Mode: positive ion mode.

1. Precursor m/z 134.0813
88.0763:999[C4H10NO+ (CH2O2 lost)] 71.0499:470[C4H7O+ (CH5NO2 lost)] 70.0659:402[C4H8N+ (CH2O2 + H2O lost)] 58.0660:240[C3H8N+ (C2H4O3 lost)] 134.0813:122[C5H12NO3+ (precursor)] 116.0708:63[C5H10NO2+ (H2O lost)] 74.0244:62[C2H4NO2+ (C3H8O lost)] 89.0795:46
Interpretation: C5H12NO3+; most likely C5H11NO3 as [M+H]+. No structure assigned. Class: Carboxylic acids and derivatives. Eluted at 48 s.
Ranked candidates for C5H11NO3 [M+H]+: 2-amino-4-hydroxypentanoic acid, CC(O)CC(N)C(=O)O: 13%; CCC(O)C(N)C(=O)O: 4%; 2-Amino-4-hydroxy-3-methylbutanoic acid, CC(CO)C(N)C(=O)O: 4%; NC(CCCO)C(=O)O: 4%; none of these: 75%

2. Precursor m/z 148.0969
85.0655:999[C5H9O+ (CH5NO2 lost)] 84.0815:730[C5H10N+ (CH2O2 + H2O lost)] 102.0919:634[C5H12NO+ (CH2O2 lost)] 84.9603:191 148.0969:148[C6H14NO3+ (precursor)] 101.0173:133 67.0550:99[C5H7+ (CH7NO3 lost)] 130.0864:84[C6H12NO2+ (H2O lost)] 74.0245:73[C2H4NO2+ (C4H10O lost)] 86.0687:41
Interpretation: Composition C6H14NO3+; not identified further. Class: Carboxylic acids and derivatives. Eluted at 53 s.

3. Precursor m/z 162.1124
162.1125:999[C7H16NO3+ (precursor)] 103.0395:219[C4H7O3+ (C3H9N lost)] 60.0816:196[C3H10N+] 102.0919:58[C5H12NO+ (C2H4O2 lost)] 85.0291:44[C4H5O2+ (C3H11NO lost)] 84.9604:15
Interpretation: Composition C7H16NO3+; not identified further. Eluted at 56 s.

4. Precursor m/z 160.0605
132.0657:999[C5H10NO3+ (CO lost)] 86.0607:428[C4H8NO+ (C2H2O3 lost)] 114.0554:363[C5H8NO2+ (CH2O2 lost)] 113.9641:341 88.0400:307[C3H6NO2+ (C3H4O2 lost)] 74.0608:196[C3H8NO+ (C3H2O3 lost)] 160.0605:186[C6H10NO4+ (precursor)] 60.0452:144[C2H6NO+] 102.0555:132[C4H8NO2+ (C2H2O2 lost)] 131.9746:122 56.0503:90[C3H6N+] 72.9379:55 104.0712:50[C4H10NO2+ (C2O2 lost)] 56.9430:44 133.0690:41
Interpretation: Composition C6H10NO4+; not identified further. Class: Carboxylic acids and derivatives. Possibly formed in the source. Eluted at 58 s.

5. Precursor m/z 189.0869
102.0555:999[C4H8NO2+ (C3H5NO2 lost)] 56.0504:185[C3H6N+] 189.0872:117[C7H13N2O4+ (precursor)] 58.0660:88[C3H8N+] 143.0816:55[C6H11N2O2+ (CH2O2 lost)]
Interpretation: Composition C7H13N2O4+; not identified further. Class: Carboxylic acids and derivatives. Possibly formed in the source. Eluted at 67 s.

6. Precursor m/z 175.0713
84.0451:999[C4H6NO+ (C2H5NO3 lost)] 130.0500:478[C5H8NO3+ (CH3NO lost)] 139.0391:216 112.0397:178[C5H6NO2+ (CH5NO2 lost)] 158.0448:108[C6H8NO4+ (NH3 lost)] 148.0444:89 112.0760:79 166.0259:67 102.0555:64[C4H8NO2+ (C2H3NO2 lost)] 152.0286:58 56.9657:51 101.0714:45[C4H9N2O+ (C2H2O3 lost)] 88.0764:44[C4H10NO+ (C2HNO3 lost)] 140.0341:44[C6H6NO3+ (H2O + NH3 lost)]
Interpretation: Composition C6H11N2O4+; not identified further. Class: Carboxylic acids and derivatives. Eluted at 67 s.

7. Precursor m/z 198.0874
124.0872:999[C6H10N3+ (C2H2O3 lost)] 170.0925:798[C7H12N3O2+ (CO lost)] 198.0874:150[C8H12N3O3+ (precursor)] 109.0765:133[C6H9N2+ (C2H3NO3 lost)] 171.0963:50 125.0908:44
Interpretation: C8H12N3O3+; most likely C8H11N3O3 as [M+H]+. No structure assigned. Class: Carboxylic acids and derivatives. Eluted at 71 s.

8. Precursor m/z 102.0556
85.0291:999[C4H5O2+ (NH3 lost)] 84.9604:193 57.0344:148[C3H5O+ (CH3NO lost)] 102.0555:131[C4H8NO2+ (precursor)] 84.0451:103[C4H6NO+ (H2O lost)] 56.9657:77 56.0504:55[C3H6N+ (CH2O2 lost)]
Interpretation: Composition C4H8NO2+; not identified further. Eluted at 81 s.

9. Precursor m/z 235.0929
130.0500:999[C5H8NO3+] 102.0555:376[C4H8NO2+] 131.9745:259 160.0606:115[C6H10NO4+ (C2H5NO2 lost)] 56.0503:110[C3H6N+] 113.9642:108 132.0658:82[C5H10NO3+] 189.0872:60[C7H13N2O4+ (CH2O2 lost)] 84.9602:58 235.0928:58[C8H15N2O6+ (precursor)] 99.0445:57[C5H7O2+]
Interpretation: C8H15N2O6+; most likely C8H14N2O6 as [M+H]+. No structure assigned. Class: Carboxylic acids and derivatives. Eluted at 87 s.
Ranked candidates for C8H14N2O6 [M+H]+: Ethylenediaminetriacetic acid, O=C(O)CNCCN(CC(=O)O)CC(=O)O: 32%; NC(CCC(=O)NC(CO)C(=O)O)C(=O)O: 6%; none of these: 62%

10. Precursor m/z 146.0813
71.0499:999[C4H7O+ (C2H5NO2 lost)] 100.0762:635[C5H10NO+ (CH2O2 lost)] 128.0197:501 70.0659:409[C4H8N+ (C2H4O3 lost)] 128.0709:325[C6H10NO2+ (H2O lost)] 84.9603:247 122.0198:185 116.9668:173 118.0354:168 105.0038:164 100.0251:164 86.9563:157 82.0657:138[C5H8N+ (CH2O2 + H2O lost)] 99.0038:135 146.0819:122[C6H12NO3+ (precursor)] 56.9656:101 123.0145:99 124.0154:94 55.0551:86[C4H7+ (C2H5NO3 lost)] 86.9647:72 90.9483:72 99.0447:68[C5H7O2+ (CH5NO lost)]
Interpretation: C6H12NO3+; most likely C6H11NO3 as [M+H]+. No structure assigned. Eluted at 102 s.

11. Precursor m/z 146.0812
100.0762:999[C5H10NO+ (CH2O2 lost)] 110.0604:599[C6H8NO+ (2 H2O lost)] 128.0708:467[C6H10NO2+ (H2O lost)] 82.0658:435[C5H8N+ (CH2O2 + H2O lost)] 70.0659:422[C4H8N+ (C2H4O3 lost)] 55.0551:302[C4H7+ (C2H5NO3 lost)] 146.0812:257[C6H12NO3+ (precursor)] 101.0794:43
Interpretation: C6H12NO3+; most likely C6H11NO3 as [M+H]+. No structure assigned. Eluted at 113 s.

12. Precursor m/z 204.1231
85.0291:999[C4H5O2+ acylcarnitine marker] 204.1232:321[C9H18NO4+ (precursor)] 60.0816:190[C3H10N+ protonated trimethylamine] 145.0496:151[C6H9O4+ (C3H9N lost)] 144.1021:40[C7H14NO2+ (C2H4O2 lost)]
Interpretation: Acetylcarnitine, C9H18NO4, [M]+, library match (level 2). SMILES CC(=O)OC(CC(=O)O)C[N+](C)(C)C Stereochemistry is not determined. Eluted at 215 s.

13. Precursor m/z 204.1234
85.0294:999[C4H5O2+ acylcarnitine marker] 204.1239:280[C9H18NO4+ (precursor)] 60.0818:180[C3H10N+ protonated trimethylamine] 145.0501:150[C6H9O4+ (C3H9N lost)]
Interpretation: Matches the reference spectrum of Acetylcarnitine. Formula C9H18NO4, ion [M]+, structure CC(=O)OC(CC(=O)O)C[N+](C)(C)C. In shorthand, CAR 2:0. (Fatty Acyls). Eluted at 225 s.

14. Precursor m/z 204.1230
85.0291:999[C4H5O2+] 131.9745:393 113.9643:379 204.1237:290[C9H18NO4+ (precursor)] 145.0497:189[C6H9O4+ (C3H9N lost)] 60.0817:172[C3H10N+] 60.0453:106[C2H6NO+] 186.9659:98 84.9603:62 72.9379:59 90.9481:43
Interpretation: Composition C9H18NO4+; not identified further. Eluted at 247 s.
Ranked candidates for C9H18NO4 [M+H]+: Acetylcarnitine, CC(=O)OC(CC(=O)O)C[N+](C)(C)C: 30%; none of these: 70%

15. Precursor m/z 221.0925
175.0867:999[C10H11N2O+ (CH2O2 lost)] 158.0602:279[C10H8NO+ (CH5NO2 lost)] 130.0652:169[C9H8N+ (C2H5NO3 lost)] 90.9774:118 221.0924:109[C11H13N2O3+ (precursor)] 176.0902:81 132.0449:61[C8H6NO+ (C3H7NO2 lost)] 157.0763:47[C10H9N2+ (CH2O2 + H2O lost)]
Interpretation: C11H13N2O3+; most likely C11H12N2O3 as [M+H]+. No structure assigned. Eluted at 401 s.
Ranked candidates for C11H12N2O3 [M+H]+: Oxindolylalanine, NC(CC1C(=O)Nc2ccccc21)C(=O)O: 41%; O=C(O)C1CC2c3ccccc3NOC2N1: 4%; 2-(3-amino-2-oxo-3,4-dihydro-1H-quinolin-4-yl)acetic acid, NC1C(=O)Nc2ccccc2C1CC(=O)O: 4%; O=C(O)C1CC2(O)c3ccccc3NC2N1: 3%; none of these: 48%

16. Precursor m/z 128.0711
72.0817:999[C4H10N+ (C2O2 lost)] 100.0764:926[C5H10NO+ (CO lost)] 55.0552:559[C4H7+ (C2H3NO2 lost)] 105.0040:89 128.0712:84[C6H10NO2+ (precursor)] 82.0659:81[C5H8N+ (CH2O2 lost)] 86.0971:69 57.0709:61[C4H9+ (C2HNO2 lost)]
Interpretation: Composition C6H10NO2+; not identified further. Class: Carboxylic acids and derivatives. Eluted at 404 s.
Ranked candidates for C6H11NO3 [M+H-H2O]+: N-Isobutyrylglycine, CC(C)C(=O)NCC(=O)O: 6%; 2-formamido-3-methylbutanoic acid, CC(C)C(NC=O)C(=O)O: 4%; none of these: 90%

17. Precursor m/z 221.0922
175.0868:999[C10H11N2O+ (CH2O2 lost)] 158.0603:296[C10H8NO+ (CH5NO2 lost)] 130.0654:164[C9H8N+ (C2H5NO3 lost)] 221.0923:100[C11H13N2O3+ (precursor)] 176.0902:79 157.0762:71[C10H9N2+ (CH2O2 + H2O lost)] 132.0447:67[C8H6NO+ (C3H7NO2 lost)]
Interpretation: C11H13N2O3+; most likely C11H12N2O3 as [M+H]+. No structure assigned. Class: Indoles and derivatives. Eluted at 411 s.
Ranked candidates for C11H12N2O3 [M+H]+: Oxindolylalanine, NC(CC1C(=O)Nc2ccccc21)C(=O)O: 41%; O=C(O)C1CC2c3ccccc3NOC2N1: 4%; 2-(3-amino-2-oxo-3,4-dihydro-1H-quinolin-4-yl)acetic acid, NC1C(=O)Nc2ccccc2C1CC(=O)O: 4%; O=C(O)C1CC2(O)c3ccccc3NC2N1: 3%; none of these: 48%

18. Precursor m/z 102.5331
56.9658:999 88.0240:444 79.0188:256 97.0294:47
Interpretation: Unknown. Eluted at 439 s.

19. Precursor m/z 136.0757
91.0547:999[C7H7+ (CH3NO lost)] 136.0758:751[C8H10NO+ (precursor)] 119.0495:437[C8H7O+ (NH3 lost)] 71.0299:258 107.0497:101[C7H7O+ (CH3N lost)] 92.0837:94 80.0351:72 81.0339:57[C5H5O+ (C3H5N lost)] 109.0761:49
Interpretation: Composition C8H10NO+; not identified further. Possibly formed in the source. Eluted at 452 s.

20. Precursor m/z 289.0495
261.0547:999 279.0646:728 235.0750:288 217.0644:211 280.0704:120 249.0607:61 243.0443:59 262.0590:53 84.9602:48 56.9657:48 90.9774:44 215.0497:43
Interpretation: Unknown. Eluted at 459 s.

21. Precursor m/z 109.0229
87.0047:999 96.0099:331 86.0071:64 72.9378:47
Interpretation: Unknown. Eluted at 472 s.

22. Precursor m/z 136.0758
91.0549:999[C7H7+ (CH3NO lost)] 136.0763:315[C8H10NO+ (precursor)] 71.0298:155 95.0609:111 80.0350:47
Interpretation: Composition C8H10NO+; not identified further. Eluted at 478 s.

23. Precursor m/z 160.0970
69.0707:999[C5H9+ (C2H5NO3 lost)] 114.0918:857[C6H12NO+ (CH2O2 lost)] 86.0971:808[C5H12N+ (C2H2O3 lost)] 56.9657:341 113.9641:125 138.0500:109 131.9745:102 97.9919:99 124.0523:83 83.9763:72 132.1020:60[C6H14NO2+ (CO lost)] 58.0297:58[C2H4NO+] 129.0447:55 116.0023:52 72.0452:47[C3H6NO+ (C4H8O2 lost)] 70.0741:41
Interpretation: C7H14NO3+; most likely C7H13NO3 as [M+H]+. No structure assigned. Eluted at 485 s.
Ranked candidates for C7H13NO3 [M+H]+: 2-formamido-3-methylpentanoic acid, CCC(C)C(NC=O)C(=O)O: 32%; 2-formamido-4-methylpentanoic acid, CC(C)CC(NC=O)C(=O)O: 12%; none of these: 56%

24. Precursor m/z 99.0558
57.0456:999[C2H5N2+ (C2H2O lost)] 99.0557:952[C4H7N2O+ (precursor)] 56.9656:533 87.0046:131
Interpretation: C4H7N2O+; most likely C4H6N2O as [M+H]+. No structure assigned. Eluted at 494 s.
Ranked candidates for C4H6N2O [M+H]+: 3,5-dimethyl-1,2,4-oxadiazole, Cc1noc(C)n1: 12%; none of these: 88%

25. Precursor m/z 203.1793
203.1791:999[C15H23+ (precursor)] 147.1165:782[C11H15+ (C4H8 lost)] 105.0703:395[C8H9+ (C7H14 lost)] 139.9821:305 133.1015:233[C10H13+ (C5H10 lost)] 161.1327:228[C12H17+ (C3H6 lost)] 119.0854:199[C9H11+ (C6H12 lost)] 95.0858:188[C7H11+] 91.0546:99[C7H7+] 81.0705:80[C6H9+] 121.1011:71[C9H13+ (C6H10 lost)] 158.0931:67 148.1199:63 84.9602:62 64.0106:58 109.1012:57[C8H13+ (C7H10 lost)] 60.0450:53 83.8887:50 187.8826:49
Interpretation: Composition C15H23+; not identified further. Eluted at 495 s.

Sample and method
Source: Equus caballus
Method: dd-MS2 acquisition
Material: blood plasma
Health: equine metabolic syndrome
Title: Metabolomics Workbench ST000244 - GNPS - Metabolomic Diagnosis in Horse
